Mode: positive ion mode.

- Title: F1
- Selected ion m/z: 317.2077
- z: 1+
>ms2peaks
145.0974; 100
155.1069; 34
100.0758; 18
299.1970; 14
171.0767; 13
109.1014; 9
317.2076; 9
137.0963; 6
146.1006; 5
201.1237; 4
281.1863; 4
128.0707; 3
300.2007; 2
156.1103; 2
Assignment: Likely formula C15H28N2O5 ([M+H]+, ion C15H29N2O5+). Class: Carboxylic acids and derivatives. RT 2.0 min.
Peaks:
  100.0758 C5H10NO+
  109.1014 C8H13+
  137.0963 C9H13O+
  145.0974 C6H13N2O2+
  155.1069 C9H15O2+
  171.0767 C7H11N2O3+
  201.1237 C9H17N2O3+
  299.1970 C15H27N2O4+ loss of H2O
  317.2076 precursor

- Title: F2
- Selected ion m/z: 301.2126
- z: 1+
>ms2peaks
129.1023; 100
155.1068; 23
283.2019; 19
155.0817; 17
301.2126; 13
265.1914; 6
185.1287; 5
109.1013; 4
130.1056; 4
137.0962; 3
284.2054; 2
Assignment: Likely formula C15H28N2O4 ([M+H]+, ion C15H29N2O4+). RT 2.2 min.
Peaks:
  109.1013 C8H13+
  129.1023 C6H13N2O+
  155.0817 C7H11N2O2+
  155.1068 C9H15O2+
  185.1287 C9H17N2O2+
  265.1914 C15H25N2O2+ loss of 2 H2O
  283.2019 C15H27N2O3+ loss of H2O
  301.2126 precursor

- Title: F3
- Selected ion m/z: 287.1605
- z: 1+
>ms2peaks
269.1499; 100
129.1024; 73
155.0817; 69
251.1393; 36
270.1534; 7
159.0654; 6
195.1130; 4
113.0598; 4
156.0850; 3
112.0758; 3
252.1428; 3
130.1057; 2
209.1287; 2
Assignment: Likely formula C13H22N2O5 ([M+H]+, ion C13H23N2O5+). Class: Carboxylic acids and derivatives. RT 1.6 min.
Peaks:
  129.1024 C6H13N2O+
  155.0817 C7H11N2O2+
  159.0654 C7H11O4+
  195.1130 C10H15N2O2+ loss of C3H8O3
  251.1393 C13H19N2O3+ loss of 2 H2O
  269.1499 C13H21N2O4+ loss of H2O

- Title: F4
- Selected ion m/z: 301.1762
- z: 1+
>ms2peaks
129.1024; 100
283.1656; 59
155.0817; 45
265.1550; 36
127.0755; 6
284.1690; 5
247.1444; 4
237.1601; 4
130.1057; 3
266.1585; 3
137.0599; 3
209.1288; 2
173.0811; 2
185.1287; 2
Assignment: Likely formula C14H24N2O5 ([M+H]+, ion C14H25N2O5+). Class: Carboxylic acids and derivatives. RT 1.9 min.
Peaks:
  127.0755 C7H11O2+
  129.1024 C6H13N2O+
  155.0817 C7H11N2O2+
  247.1444 C14H19N2O2+ loss of 3 H2O
  265.1550 C14H21N2O3+ loss of 2 H2O
  283.1656 C14H23N2O4+ loss of H2O

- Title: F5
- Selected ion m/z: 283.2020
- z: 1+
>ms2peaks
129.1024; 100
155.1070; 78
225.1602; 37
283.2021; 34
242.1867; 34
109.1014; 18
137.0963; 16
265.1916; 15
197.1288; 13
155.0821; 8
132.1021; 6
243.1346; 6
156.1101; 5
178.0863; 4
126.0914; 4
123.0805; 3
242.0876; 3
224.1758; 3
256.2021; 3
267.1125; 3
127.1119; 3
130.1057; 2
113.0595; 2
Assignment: Ion formula C15H27N2O3+; adduct and structure open. Another ion of the same compound would help confirm this. Possibly an in-source product of F2. RT 2.2 min.
Peaks:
  109.1014 C8H13+
  129.1024 C6H13N2O+
  132.1021 C6H14NO2+
  137.0963 C9H13O+
  155.0821 C7H11N2O2+
  155.1070 C9H15O2+
  197.1288 C10H17N2O2+ loss of C5H10O
  225.1602 C12H21N2O2+ loss of C3H6O
  265.1916 C15H25N2O2+ loss of H2O
  283.2021 precursor

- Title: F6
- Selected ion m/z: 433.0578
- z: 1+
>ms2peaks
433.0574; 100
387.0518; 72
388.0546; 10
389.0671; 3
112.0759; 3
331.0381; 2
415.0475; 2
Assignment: Unknown. RT 2.2 min.

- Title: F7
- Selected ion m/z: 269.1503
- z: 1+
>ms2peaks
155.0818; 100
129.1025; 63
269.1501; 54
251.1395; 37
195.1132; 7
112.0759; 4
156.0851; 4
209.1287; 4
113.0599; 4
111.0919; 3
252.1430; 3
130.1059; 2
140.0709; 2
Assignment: Tentative composition C13H21N2O4+. RT 2.1 min.
Peaks:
  112.0759 C6H10NO+
  129.1025 C6H13N2O+
  155.0818 C7H11N2O2+
  195.1132 C10H15N2O2+ loss of C3H6O2
  251.1395 C13H19N2O3+ loss of H2O
  269.1501 precursor

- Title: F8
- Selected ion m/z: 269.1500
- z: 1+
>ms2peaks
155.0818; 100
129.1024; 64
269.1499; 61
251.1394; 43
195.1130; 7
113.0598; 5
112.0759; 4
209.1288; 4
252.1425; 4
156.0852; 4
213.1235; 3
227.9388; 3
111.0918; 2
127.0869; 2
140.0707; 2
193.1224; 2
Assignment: Tentative composition C13H21N2O4+. RT 1.6 min.
Peaks:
  112.0759 C6H10NO+
  113.0598 C6H9O2+
  129.1024 C6H13N2O+
  155.0818 C7H11N2O2+
  195.1130 C10H15N2O2+ loss of C3H6O2
  209.1288 C11H17N2O2+ loss of C2H4O2
  251.1394 C13H19N2O3+ loss of H2O
  269.1499 precursor

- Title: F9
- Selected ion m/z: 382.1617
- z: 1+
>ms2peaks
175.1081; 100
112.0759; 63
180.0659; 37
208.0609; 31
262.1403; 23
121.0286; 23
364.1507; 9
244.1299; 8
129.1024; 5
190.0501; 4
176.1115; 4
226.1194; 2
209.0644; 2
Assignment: Likely formula C17H23N3O7 ([M+H]+, ion C17H24N3O7+). Class: Carboxylic acids and derivatives. RT 2.5 min.
Peaks:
  112.0759 C6H10NO+
  121.0286 C7H5O2+
  129.1024 C6H13N2O+
  175.1081 C7H15N2O3+
  180.0659 C9H10NO3+
  190.0501 C10H8NO3+
  208.0609 C10H10NO4+
  244.1299 C10H18N3O4+
  262.1403 C10H20N3O5+
  364.1507 C17H22N3O6+ loss of H2O

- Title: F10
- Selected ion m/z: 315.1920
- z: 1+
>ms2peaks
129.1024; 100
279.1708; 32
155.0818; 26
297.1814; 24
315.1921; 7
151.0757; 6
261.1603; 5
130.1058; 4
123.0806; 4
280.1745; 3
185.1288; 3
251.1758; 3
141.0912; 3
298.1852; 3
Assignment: Likely formula C15H26N2O5 ([M+H]+, ion C15H27N2O5+). Class: Carboxylic acids and derivatives. RT 2.3 min.
Peaks:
  129.1024 C6H13N2O+
  151.0757 C9H11O2+
  155.0818 C7H11N2O2+
  261.1603 C15H21N2O2+ loss of 3 H2O
  279.1708 C15H23N2O3+ loss of 2 H2O
  297.1814 C15H25N2O4+ loss of H2O
  315.1921 precursor
Chance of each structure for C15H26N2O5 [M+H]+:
  CC(C)C=CC(O)C(O)C(O)C(=O)NC1CCCCNC1=O 11%
  not listed 89%

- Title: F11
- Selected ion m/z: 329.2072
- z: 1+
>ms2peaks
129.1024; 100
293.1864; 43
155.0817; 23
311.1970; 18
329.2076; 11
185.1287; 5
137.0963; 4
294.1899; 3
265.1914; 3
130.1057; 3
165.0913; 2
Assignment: Likely formula C16H28N2O5 ([M+H]+, ion C16H29N2O5+). Class: Carboxylic acids and derivatives. RT 2.7 min.
Peaks:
  129.1024 C6H13N2O+
  137.0963 C9H13O+
  155.0817 C7H11N2O2+
  185.1287 C9H17N2O2+
  293.1864 C16H25N2O3+ loss of 2 H2O
  311.1970 C16H27N2O4+ loss of H2O
  329.2076 precursor

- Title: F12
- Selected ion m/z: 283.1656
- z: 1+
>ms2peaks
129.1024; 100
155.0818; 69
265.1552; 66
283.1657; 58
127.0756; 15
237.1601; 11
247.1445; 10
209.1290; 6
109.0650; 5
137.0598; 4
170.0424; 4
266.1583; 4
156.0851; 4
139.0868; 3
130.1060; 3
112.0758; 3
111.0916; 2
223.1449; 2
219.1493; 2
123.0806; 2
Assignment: Ion formula C14H23N2O4+; adduct and structure open. RT 1.9 min.
Peaks:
  109.0650 C7H9O+
  127.0756 C7H11O2+
  129.1024 C6H13N2O+
  137.0598 C8H9O2+
  155.0818 C7H11N2O2+
  209.1290 C11H17N2O2+ loss of C3H6O2
  237.1601 C13H21N2O2+ loss of CH2O2
  247.1445 C14H19N2O2+ loss of 2 H2O
  265.1552 C14H21N2O3+ loss of H2O
  283.1657 precursor

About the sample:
Sample origin: Streptomyces sp.
Mass spectrometer: Q Exactive
Time: 14 days
Method: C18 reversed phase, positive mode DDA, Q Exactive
Medium: ISP-2 agar
Extract: methanol
Material: culture extract
Study: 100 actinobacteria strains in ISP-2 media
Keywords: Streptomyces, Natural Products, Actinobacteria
